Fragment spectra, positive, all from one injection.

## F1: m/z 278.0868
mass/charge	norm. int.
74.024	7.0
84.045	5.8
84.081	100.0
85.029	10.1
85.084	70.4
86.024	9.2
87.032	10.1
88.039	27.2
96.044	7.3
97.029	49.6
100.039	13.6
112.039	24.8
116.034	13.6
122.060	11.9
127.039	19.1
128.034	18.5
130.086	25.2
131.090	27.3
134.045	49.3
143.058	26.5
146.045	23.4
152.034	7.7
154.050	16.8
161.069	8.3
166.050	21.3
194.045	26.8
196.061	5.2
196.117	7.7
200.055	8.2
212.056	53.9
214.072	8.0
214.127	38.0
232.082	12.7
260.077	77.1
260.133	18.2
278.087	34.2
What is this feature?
Composition C10H16NO8+; not identified further. Likely class: Carboxylic acids and derivatives. Elutes at 1.6 min.
Structure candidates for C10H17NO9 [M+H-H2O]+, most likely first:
- O=C(O)CC(NCC(=O)C(O)C(O)C(O)CO)C(=O)O (45%)
- O=C(O)CC(NCC1(O)OC(CO)C(O)C1O)C(=O)O (10%)
- O=CC(NC(CC(=O)O)C(=O)O)C(O)C(O)C(O)CO (8%)
- not listed (37%)
Peak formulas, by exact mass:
- m/z 278.087 C10H16NO8+ precursor
- m/z 260.077 C10H14NO7+ (loss of H2O)
- m/z 232.082 C9H14NO6+ (loss of CH2O2)
- m/z 214.072 C9H12NO5+ (loss of CH2O2 + H2O)
- m/z 212.056 C9H10NO5+ (loss of CH6O3)
- m/z 200.055 C8H10NO5+ (loss of C2H6O3)
- m/z 196.061 C9H10NO4+ (loss of CH6O4)
- m/z 194.045 C9H8NO4+ (loss of CH8O4)
- m/z 166.050 C8H8NO3+ (loss of C2H8O5)
- m/z 154.050 C7H8NO3+ (loss of C3H8O5)
- m/z 152.034 C7H6NO3+ (loss of C3H10O5)
- m/z 146.045 C5H8NO4+ (loss of C5H8O4)
- m/z 134.045 C4H8NO4+ (loss of C6H8O4)
- m/z 130.086 C6H12NO2+ (loss of C4H4O6)
- m/z 128.034 C5H6NO3+ (loss of C5H10O5)
- m/z 127.039 C6H7O3+ (loss of C4H9NO5)
- m/z 122.060 C7H8NO+ (loss of C3H8O7)
- m/z 116.034 C4H6NO3+ (loss of C6H10O5)
- m/z 112.039 C5H6NO2+ (loss of C5H10O6)
- m/z 100.039 C4H6NO2+ (loss of C6H10O6)
- m/z 97.029 C5H5O2+ (loss of C5H11NO6)
- m/z 96.044 C5H6NO+ (loss of C5H10O7)
- m/z 88.039 C3H6NO2+ (loss of C7H10O6)
- m/z 86.024 C3H4NO2+ (loss of C7H12O6)
- m/z 85.029 C4H5O2+ (loss of C6H11NO6)
- m/z 84.081 C5H10N+ (loss of C5H6O8)
- m/z 84.045 C4H6NO+ (loss of C6H10O7)
- m/z 74.024 C2H4NO2+

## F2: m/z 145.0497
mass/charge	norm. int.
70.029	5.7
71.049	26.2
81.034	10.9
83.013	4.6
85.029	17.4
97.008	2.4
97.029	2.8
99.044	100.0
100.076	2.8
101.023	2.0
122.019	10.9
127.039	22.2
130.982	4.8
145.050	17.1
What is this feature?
Composition C6H9O4+; not identified further. Elutes at 1.6 min.
Peak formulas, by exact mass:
- m/z 145.050 C6H9O4+ precursor
- m/z 127.039 C6H7O3+ (loss of H2O)
- m/z 99.044 C5H7O2+ (loss of CH2O2)
- m/z 85.029 C4H5O2+ (loss of C2H4O2)
- m/z 83.013 C4H3O2+ (loss of C2H6O2)
- m/z 81.034 C5H5O+ (loss of CH2O2 + H2O)
- m/z 71.049 C4H7O+ (loss of C2H2O3)

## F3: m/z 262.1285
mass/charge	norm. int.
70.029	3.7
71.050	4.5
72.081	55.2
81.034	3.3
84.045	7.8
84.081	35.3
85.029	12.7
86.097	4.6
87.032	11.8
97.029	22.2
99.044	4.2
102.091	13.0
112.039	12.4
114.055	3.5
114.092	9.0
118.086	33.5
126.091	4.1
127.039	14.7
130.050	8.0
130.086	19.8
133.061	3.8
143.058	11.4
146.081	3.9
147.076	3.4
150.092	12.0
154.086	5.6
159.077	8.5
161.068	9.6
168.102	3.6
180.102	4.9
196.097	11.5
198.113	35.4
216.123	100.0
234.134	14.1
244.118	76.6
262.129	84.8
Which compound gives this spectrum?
Composition C11H20NO6+; not identified further. Likely class: Carboxylic acids and derivatives. Elutes at 1.6 min.
Structure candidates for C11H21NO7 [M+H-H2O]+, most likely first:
- N-(1-Deoxy-1-fructosyl)valine, CC(C)C(NCC1(O)OC(CO)C(O)C1O)C(=O)O (15%)
- CC(C)C(NCC(=O)C(O)C(O)C(O)CO)C(=O)O (10%)
- N-(1-deoxy-fructopyranos-1-yl)-valine betaine, CC(C)C(NCC1(O)OCC(O)C(O)C1O)C(=O)O (4%)
- not listed (71%)
Peak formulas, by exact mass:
- m/z 262.129 C11H20NO6+ precursor
- m/z 244.118 C11H18NO5+ (loss of H2O)
- m/z 234.134 C10H20NO5+ (loss of CO)
- m/z 216.123 C10H18NO4+ (loss of CH2O2)
- m/z 198.113 C10H16NO3+ (loss of CH2O2 + H2O)
- m/z 196.097 C10H14NO3+ (loss of CH6O3)
- m/z 180.102 C10H14NO2+ (loss of CH6O4)
- m/z 154.086 C8H12NO2+ (loss of C3H8O4)
- m/z 150.092 C9H12NO+ (loss of C2H8O5)
- m/z 130.086 C6H12NO2+ (loss of C5H8O4)
- m/z 130.050 C5H8NO3+ (loss of C6H12O3)
- m/z 127.039 C6H7O3+ (loss of C5H13NO3)
- m/z 126.091 C7H12NO+ (loss of C4H8O5)
- m/z 118.086 C5H12NO2+ (loss of C6H8O4)
- m/z 114.092 C6H12NO+ (loss of C5H8O5)
- m/z 112.039 C5H6NO2+ (loss of C6H14O4)
- m/z 102.091 C5H12NO+ (loss of C6H8O5)
- m/z 99.044 C5H7O2+ (loss of C6H13NO4)
- m/z 97.029 C5H5O2+ (loss of C6H15NO4)
- m/z 86.097 C5H12N+ (loss of C6H8O6)
- m/z 85.029 C4H5O2+ (loss of C7H15NO4)
- m/z 84.081 C5H10N+ (loss of C6H10O6)
- m/z 84.045 C4H6NO+ (loss of C7H14O5)
- m/z 72.081 C4H10N+ (loss of C7H10O6)
- m/z 71.050 C4H7O+ (loss of C7H13NO5)

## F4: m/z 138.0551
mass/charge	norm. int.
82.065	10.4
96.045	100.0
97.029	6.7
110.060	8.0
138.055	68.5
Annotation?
Composition C7H8NO2+; not identified further. Possibly formed in the source. Elutes at 1.7 min.
Peak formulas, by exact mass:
- m/z 138.055 C7H8NO2+ precursor
- m/z 110.060 C6H8NO+ (loss of CO)
- m/z 97.029 C5H5O2+ (loss of C2H3N)
- m/z 96.045 C5H6NO+ (loss of C2H2O)
- m/z 82.065 C5H8N+ (loss of C2O2)

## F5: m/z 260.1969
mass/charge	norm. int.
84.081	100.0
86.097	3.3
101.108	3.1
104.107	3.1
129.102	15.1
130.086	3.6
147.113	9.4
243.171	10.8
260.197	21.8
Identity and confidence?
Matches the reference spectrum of H-Lys-Leu-OH. Formula C12H25N3O3, ion [M+H]+, structure CC(C)CC(NC(=O)C(N)CCCCN)C(=O)O. Stereochemistry is not determined. Belongs to Carboxylic acids and derivatives. Elutes at 1.7 min.
Peak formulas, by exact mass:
- m/z 260.197 C12H26N3O3+ precursor
- m/z 243.171 C12H23N2O3+ (loss of NH3)
- m/z 147.113 C6H15N2O2+ (loss of C6H11NO)
- m/z 130.086 C6H12NO2+ (loss of C6H14N2O)
- m/z 129.102 C6H13N2O+ (loss of C6H13NO2)
- m/z 101.108 C5H13N2+ (loss of C7H13NO3)
- m/z 86.097 C5H12N+ (loss of C7H14N2O3)
- m/z 84.081 C5H10N+ (loss of C7H16N2O3)

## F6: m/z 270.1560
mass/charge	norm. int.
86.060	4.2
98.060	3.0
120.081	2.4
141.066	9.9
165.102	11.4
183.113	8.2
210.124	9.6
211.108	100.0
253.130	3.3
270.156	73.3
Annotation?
Composition C11H20N5O3+; not identified further. Likely class: Carboxylic acids and derivatives. Elutes at 1.7 min.
Peak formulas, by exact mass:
- m/z 270.156 C11H20N5O3+ precursor
- m/z 211.108 C10H15N2O3+ (loss of CH5N3)
- m/z 210.124 C10H16N3O2+ (loss of CH4N2O)
- m/z 183.113 C9H15N2O2+ (loss of C2H5N3O)
- m/z 165.102 C9H13N2O+ (loss of C2H7N3O2)
- m/z 141.066 C6H9N2O2+ (loss of C5H11N3O)
- m/z 86.060 C4H8NO+ (loss of C7H12N4O2)

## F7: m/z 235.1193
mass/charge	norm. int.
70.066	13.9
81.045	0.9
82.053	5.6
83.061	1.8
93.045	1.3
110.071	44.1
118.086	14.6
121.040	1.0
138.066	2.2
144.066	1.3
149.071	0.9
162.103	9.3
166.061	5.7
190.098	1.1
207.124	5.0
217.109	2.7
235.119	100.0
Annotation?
Composition C11H15N4O2+; not identified further. Likely class: Carboxylic acids and derivatives. Elutes at 1.7 min.
Peak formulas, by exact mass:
- m/z 235.119 C11H15N4O2+ precursor
- m/z 217.109 C11H13N4O+ (loss of H2O)
- m/z 207.124 C10H15N4O+ (loss of CO)
- m/z 166.061 C7H8N3O2+ (loss of C4H7N)
- m/z 162.103 C9H12N3+ (loss of C2H3NO2)
- m/z 138.066 C6H8N3O+ (loss of C5H7NO)
- m/z 118.086 C5H12NO2+ (loss of C6H3N3)
- m/z 110.071 C5H8N3+ (loss of C6H7NO2)
- m/z 83.061 C4H7N2+ (loss of C7H8N2O2)
- m/z 70.066 C4H8N+ (loss of C7H7N3O2)

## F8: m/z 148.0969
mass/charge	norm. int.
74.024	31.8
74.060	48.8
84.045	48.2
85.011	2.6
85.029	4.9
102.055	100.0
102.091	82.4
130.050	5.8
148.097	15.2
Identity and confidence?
Composition C6H14NO3+; not identified further. Likely class: Carboxylic acids and derivatives. Elutes at 1.7 min.
Peak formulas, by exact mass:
- m/z 148.097 C6H14NO3+ precursor
- m/z 102.091 C5H12NO+ (loss of CH2O2)
- m/z 102.055 C4H8NO2+ (loss of C2H6O)
- m/z 85.029 C4H5O2+ (loss of C2H9NO)
- m/z 84.045 C4H6NO+ (loss of C2H8O2)
- m/z 74.060 C3H8NO+ (loss of C3H6O2)
- m/z 74.024 C2H4NO2+ (loss of C4H10O)

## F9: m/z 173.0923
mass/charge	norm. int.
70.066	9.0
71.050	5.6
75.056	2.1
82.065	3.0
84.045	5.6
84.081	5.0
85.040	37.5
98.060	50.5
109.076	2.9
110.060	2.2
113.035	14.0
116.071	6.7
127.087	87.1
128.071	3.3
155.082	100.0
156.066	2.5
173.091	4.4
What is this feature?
Composition C7H13N2O3+; not identified further. Likely class: Carboxylic acids and derivatives. Possibly formed in the source. Elutes at 1.7 min.
Peak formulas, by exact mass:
- m/z 173.091 C7H13N2O3+ precursor
- m/z 155.082 C7H11N2O2+ (loss of H2O)
- m/z 127.087 C6H11N2O+ (loss of CH2O2)
- m/z 116.071 C5H10NO2+ (loss of C2H3NO)
- m/z 113.035 C4H5N2O2+ (loss of C3H8O)
- m/z 98.060 C5H8NO+ (loss of C2H5NO2)
- m/z 85.040 C3H5N2O+ (loss of C4H8O2)
- m/z 84.081 C5H10N+ (loss of C2H3NO3)
- m/z 84.045 C4H6NO+ (loss of C3H7NO2)
- m/z 71.050 C4H7O+ (loss of C3H6N2O2)
- m/z 70.066 C4H8N+ (loss of C3H5NO3)

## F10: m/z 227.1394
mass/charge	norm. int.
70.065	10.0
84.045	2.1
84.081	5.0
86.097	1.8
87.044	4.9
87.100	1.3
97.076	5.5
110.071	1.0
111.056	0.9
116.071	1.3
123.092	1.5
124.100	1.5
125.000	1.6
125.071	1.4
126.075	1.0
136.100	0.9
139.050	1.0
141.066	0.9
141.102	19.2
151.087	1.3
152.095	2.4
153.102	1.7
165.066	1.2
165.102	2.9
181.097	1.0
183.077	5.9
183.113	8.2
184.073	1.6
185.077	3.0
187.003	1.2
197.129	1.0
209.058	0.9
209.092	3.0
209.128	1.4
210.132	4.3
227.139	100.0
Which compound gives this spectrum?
Ion C11H19N2O3+, likely [M+H]+ of C11H18N2O3; structure open. Elutes at 1.7 min.
Peak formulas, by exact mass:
- m/z 227.139 C11H19N2O3+ precursor
- m/z 209.128 C11H17N2O2+ (loss of H2O)
- m/z 197.129 C10H17N2O2+ (loss of CH2O)
- m/z 183.113 C9H15N2O2+ (loss of C2H4O)
- m/z 183.077 C8H11N2O3+ (loss of C3H8)
- m/z 181.097 C9H13N2O2+ (loss of C2H6O)
- m/z 165.102 C9H13N2O+ (loss of C2H6O2)
- m/z 165.066 C8H9N2O2+ (loss of C3H10O)
- m/z 153.102 C8H13N2O+ (loss of C3H6O2)
- m/z 152.095 C8H12N2O+•
- m/z 151.087 C8H11N2O+ (loss of C3H8O2)
- m/z 141.102 C7H13N2O+ (loss of C4H6O2)
- m/z 141.066 C6H9N2O2+ (loss of C5H10O)
- m/z 139.050 C6H7N2O2+ (loss of C5H12O)
- m/z 125.071 C6H9N2O+ (loss of C5H10O2)
- m/z 123.092 C7H11N2+ (loss of C4H8O3)
- m/z 116.071 C5H10NO2+ (loss of C6H9NO)
- m/z 111.056 C5H7N2O+ (loss of C6H12O2)
- m/z 97.076 C5H9N2+ (loss of C6H10O3)
- m/z 87.044 C4H7O2+ (loss of C7H12N2O)
- m/z 86.097 C5H12N+ (loss of C6H7NO3)
- m/z 84.081 C5H10N+ (loss of C6H9NO3)
- m/z 84.045 C4H6NO+ (loss of C7H13NO2)
- m/z 70.065 C4H8N+ (loss of C7H11NO3)

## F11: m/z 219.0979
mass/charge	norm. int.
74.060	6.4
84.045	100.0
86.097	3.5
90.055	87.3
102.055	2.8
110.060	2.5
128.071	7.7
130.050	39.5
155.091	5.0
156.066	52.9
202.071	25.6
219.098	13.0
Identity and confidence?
[M+H]+ of Gamma-Glutamylalanine (C8H14N2O5); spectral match. CC(NC(=O)CCC(N)C(=O)O)C(=O)O. Belongs to Carboxylic acids and derivatives. Elutes at 1.7 min.
Peak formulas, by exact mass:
- m/z 219.098 C8H15N2O5+ precursor
- m/z 202.071 C8H12NO5+ (loss of NH3)
- m/z 156.066 C7H10NO3+ (loss of CH5NO2)
- m/z 130.050 C5H8NO3+ (loss of C3H7NO2)
- m/z 128.071 C6H10NO2+ (loss of C2H5NO3)
- m/z 110.060 C6H8NO+ (loss of C2H7NO4)
- m/z 102.055 C4H8NO2+ from *CCC(N)C(=O)O
- m/z 90.055 C3H8NO2+ (loss of C5H7NO3)
- m/z 84.045 C4H6NO+ (loss of C4H9NO4)

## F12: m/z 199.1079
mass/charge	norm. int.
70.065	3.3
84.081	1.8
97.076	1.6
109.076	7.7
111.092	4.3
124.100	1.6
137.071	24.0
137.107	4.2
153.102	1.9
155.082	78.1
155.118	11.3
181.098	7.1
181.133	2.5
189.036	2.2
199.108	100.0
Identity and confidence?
Composition C9H15N2O3+; not identified further. Elutes at 1.7 min.
Structure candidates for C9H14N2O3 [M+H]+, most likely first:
- CC(O)C(Cc1cncn1C)C(=O)O (in silico) (13%)
- not listed (87%)
Peak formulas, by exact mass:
- m/z 199.108 C9H15N2O3+ precursor
- m/z 181.098 C9H13N2O2+ (loss of H2O)
- m/z 155.118 C8H15N2O+ (loss of CO2)
- m/z 155.082 C7H11N2O2+ (loss of C2H4O)
- m/z 137.107 C8H13N2+ (loss of CH2O3)
- m/z 137.071 C7H9N2O+ (loss of C2H6O2)
- m/z 111.092 C6H11N2+ (loss of C3H4O3)
- m/z 109.076 C6H9N2+ (loss of C3H6O3)
- m/z 70.065 C4H8N+ (loss of C5H7NO3)

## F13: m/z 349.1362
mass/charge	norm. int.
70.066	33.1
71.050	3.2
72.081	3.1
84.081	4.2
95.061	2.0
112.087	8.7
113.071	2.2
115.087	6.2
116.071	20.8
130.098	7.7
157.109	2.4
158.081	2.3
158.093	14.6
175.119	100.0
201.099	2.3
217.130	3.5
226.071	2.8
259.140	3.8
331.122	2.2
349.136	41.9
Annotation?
Ion C12H21N4O8+, likely [M+H]+ of C12H20N4O8; structure open. Likely class: Carboxylic acids and derivatives. Elutes at 1.7 min.
Structure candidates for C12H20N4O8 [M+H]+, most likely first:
- N=C(N)NCCCC(NC(=O)C(O)(CC(=O)O)CC(=O)O)C(=O)O (17%)
- NC(N)=NCCCC(N)C(=O)OC(=O)CC(O)(CC(=O)O)C(=O)O (4%)
- N2-(2-Carboxymethyl-2-hydroxysuccinoyl)arginine, COC(=O)C(O)(CC(=O)O)C(=O)NC(CCCNC(=N)N)C(=O)O (3%)
- not listed (76%)
Peak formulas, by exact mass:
- m/z 349.136 C12H21N4O8+ precursor
- m/z 175.119 C6H15N4O2+ (loss of C6H6O6)
- m/z 158.093 C6H12N3O2+ (loss of C6H9NO6)
- m/z 130.098 C5H12N3O+
- m/z 116.071 C5H10NO2+
- m/z 115.087 C5H11N2O+
- m/z 112.087 C5H10N3+
- m/z 84.081 C5H10N+
- m/z 70.066 C4H8N+

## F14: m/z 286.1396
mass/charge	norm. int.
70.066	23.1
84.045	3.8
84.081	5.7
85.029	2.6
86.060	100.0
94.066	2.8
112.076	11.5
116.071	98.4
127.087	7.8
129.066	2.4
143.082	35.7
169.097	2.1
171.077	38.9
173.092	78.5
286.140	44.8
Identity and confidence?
Ion C12H20N3O5+, likely [M+H]+ of C12H19N3O5; structure open. Likely class: Carboxylic acids and derivatives. Elutes at 1.7 min.
Structure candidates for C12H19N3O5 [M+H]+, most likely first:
- O=C(NCC(=O)N1CCCC1C(=O)O)C1CC(O)CN1 (in silico) (22%)
- not listed (78%)
Peak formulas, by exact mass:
- m/z 286.140 C12H20N3O5+ precursor
- m/z 173.092 C7H13N2O3+ (loss of C5H7NO2)
- m/z 171.077 C7H11N2O3+ (loss of C5H9NO2)
- m/z 143.082 C6H11N2O2+ (loss of C6H9NO3)
- m/z 127.087 C6H11N2O+ (loss of C6H9NO4)
- m/z 116.071 C5H10NO2+ (loss of C7H10N2O3)
- m/z 112.076 C6H10NO+ (loss of C6H10N2O4)
- m/z 86.060 C4H8NO+
- m/z 84.081 C5H10N+
- m/z 70.066 C4H8N+

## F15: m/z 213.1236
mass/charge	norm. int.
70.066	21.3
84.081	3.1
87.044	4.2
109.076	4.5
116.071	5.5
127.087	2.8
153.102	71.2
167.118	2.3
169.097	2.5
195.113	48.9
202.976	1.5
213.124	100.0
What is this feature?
Composition C10H17N2O3+; not identified further. Elutes at 1.7 min.
Peak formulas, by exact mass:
- m/z 213.124 C10H17N2O3+ precursor
- m/z 195.113 C10H15N2O2+ (loss of H2O)
- m/z 153.102 C8H13N2O+ (loss of C2H4O2)
- m/z 116.071 C5H10NO2+ (loss of C5H7NO)
- m/z 109.076 C6H9N2+ (loss of C4H8O3)
- m/z 87.044 C4H7O2+ (loss of C6H10N2O)
- m/z 84.081 C5H10N+ (loss of C5H7NO3)
- m/z 70.066 C4H8N+ (loss of C6H9NO3)

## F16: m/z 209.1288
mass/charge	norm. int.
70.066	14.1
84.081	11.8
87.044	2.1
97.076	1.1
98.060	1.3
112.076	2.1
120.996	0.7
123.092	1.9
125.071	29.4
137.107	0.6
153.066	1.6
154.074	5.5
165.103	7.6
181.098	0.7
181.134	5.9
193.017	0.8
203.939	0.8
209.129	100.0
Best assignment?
Composition C11H17N2O2+; not identified further. Likely class: Carboxylic acids and derivatives. Elutes at 1.7 min.
Peak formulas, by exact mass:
- m/z 209.129 C11H17N2O2+ precursor
- m/z 181.134 C10H17N2O+ (loss of CO)
- m/z 165.103 C9H13N2O+ (loss of C2H4O)
- m/z 154.074 C7H10N2O2+•
- m/z 153.066 C7H9N2O2+ (loss of C4H8)
- m/z 125.071 C6H9N2O+ (loss of C5H8O)
- m/z 123.092 C7H11N2+ (loss of C4H6O2)
- m/z 112.076 C6H10NO+ (loss of C5H7NO)
- m/z 98.060 C5H8NO+ (loss of C6H9NO)
- m/z 87.044 C4H7O2+ (loss of C7H10N2)
- m/z 84.081 C5H10N+ (loss of C6H7NO2)
- m/z 70.066 C4H8N+ (loss of C7H9NO2)

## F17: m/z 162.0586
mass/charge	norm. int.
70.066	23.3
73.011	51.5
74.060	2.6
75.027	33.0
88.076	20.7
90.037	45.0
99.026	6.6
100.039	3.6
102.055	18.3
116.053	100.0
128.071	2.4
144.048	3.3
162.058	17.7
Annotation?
Composition C6H12NO2S+; not identified further. Elutes at 1.7 min.
Structure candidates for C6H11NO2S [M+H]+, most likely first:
- 2-methyl-1,3-thiazinane-4-carboxylic acid, CC1NC(C(=O)O)CCS1 (7%)
- 2-(ethenylamino)-4-sulfanylbutanoic acid, C=CNC(CCS)C(=O)O (6%)
- O=C1SCCC1NCCO (in silico) (5%)
- not listed (82%)
Peak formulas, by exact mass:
- m/z 162.058 C6H12NO2S+ precursor
- m/z 116.053 C5H10NS+ (loss of CH2O2)
- m/z 102.055 C4H8NO2+ (loss of C2H4S)
- m/z 99.026 C5H7S+ (loss of CH5NO2)
- m/z 90.037 C3H8NS+ (loss of C3H4O2)
- m/z 88.076 C4H10NO+ (loss of C2H2OS)
- m/z 75.027 C3H7S+ (loss of C3H5NO2)
- m/z 73.011 C3H5S+ (loss of C3H7NO2)
- m/z 70.066 C4H8N+ (loss of C2H4O2S)

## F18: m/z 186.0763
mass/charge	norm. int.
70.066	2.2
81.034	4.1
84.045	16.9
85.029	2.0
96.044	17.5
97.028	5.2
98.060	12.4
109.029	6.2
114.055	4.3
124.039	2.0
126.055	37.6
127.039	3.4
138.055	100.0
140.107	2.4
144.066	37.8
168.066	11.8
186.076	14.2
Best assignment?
Composition C8H12NO4+; not identified further. Likely class: Organooxygen compounds. Elutes at 1.7 min.
Structure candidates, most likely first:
- N-acetylglucosamine, CC(=O)NC1C(O)OC(CO)C(O)C1O as [M+H-2H2O]+ (30%)
- N-Acetyl-D-Mannosamine, CC(=O)NC(C=O)C(O)C(O)C(O)CO as [M+H-2H2O]+ (13%)
- CC(=O)NC1C2OCC(O2)C(O)C1O as [M+H-H2O]+ (9%)
- 2-Acetamidoglucal, CC(=O)NC1=COC(CO)C(O)C1O as [M+H-H2O]+ (8%)
- CC(=O)NC1=CC(O)C(CO)OC1O as [M+H-H2O]+ (6%)
- not listed (34%)
Peak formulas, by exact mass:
- m/z 186.076 C8H12NO4+ precursor
- m/z 168.066 C8H10NO3+ (loss of H2O)
- m/z 144.066 C6H10NO3+ (loss of C2H2O)
- m/z 138.055 C7H8NO2+ (loss of CH4O2)
- m/z 126.055 C6H8NO2+ (loss of C2H4O2)
- m/z 114.055 C5H8NO2+ (loss of C3H4O2)
- m/z 109.029 C6H5O2+ (loss of C2H7NO2)
- m/z 98.060 C5H8NO+ (loss of C3H4O3)
- m/z 97.028 C5H5O2+ (loss of C3H7NO2)
- m/z 96.044 C5H6NO+ (loss of C3H6O3)
- m/z 84.045 C4H6NO+ (loss of C4H6O3)
- m/z 81.034 C5H5O+ (loss of C3H7NO3)

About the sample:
Species: Penicillium
Mass spectrometer: Q Exactive
Material: fungal Mycelia
Method: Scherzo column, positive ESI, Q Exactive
Extract: methanol-water (1:1)
Time: 24 h
Study: Tomato Endophyte Positive Mode
